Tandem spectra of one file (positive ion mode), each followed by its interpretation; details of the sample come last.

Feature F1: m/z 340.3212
# over 25%
340.3215 [precursor],322.3110 [C21H40NO+ (H2O lost)],283.2643 [C18H35O2+ (C3H7N lost)],57.0708 [C4H9+],95.0863 [C7H11+],116.0712 [C5H10NO2+],322.2710,222.1856,81.0707 [C6H9+],102.0921 [C5H12NO+]
Identity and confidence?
Composition C21H42NO2+; not identified further. Confidence 0.97. It comes off at 13.2 min.

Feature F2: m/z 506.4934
# over 25%
252.2693 [C17H34N+],250.2535 [C17H32N+],264.2695 [C18H34N+]
# 5 to 25%
506.4969 [precursor],236.2379 [C16H30N+],256.1708,268.2637,238.2542 [C16H32N+],195.0039
# up to 5%
282.2812 [C18H36NO+]
What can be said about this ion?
Level 3: Cer 33:1;O2 | C33H65NO3 | [M+H-H2O]+. Sum composition; the individual chains are not resolved. It comes off at 13.2 min.

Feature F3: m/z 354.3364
# over 25%
354.3376 [precursor],336.3267 [C22H42NO+ (H2O lost)]
# 5 to 25%
306.3168 [C21H40N+ (CH4O2 lost)],308.9011,98.0607 [C5H8NO+],109.0290,258.8639,95.0497 [C6H7O+],81.0706 [C6H9+],95.0863 [C7H11+]
Which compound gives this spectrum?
Ion C22H44NO2+, likely [M+H]+ of C22H43NO2; structure open. Confidence 0.83. It comes off at 13.2 min.

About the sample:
Source given for the study: cereal vinegar sediment (food)
MS platform: Q Exactive HF-X
This injection: material: cereal vinegar sediment; method: positive mode, HSS T3, Q Exactive HF-X; extract: 80% methanol
Study: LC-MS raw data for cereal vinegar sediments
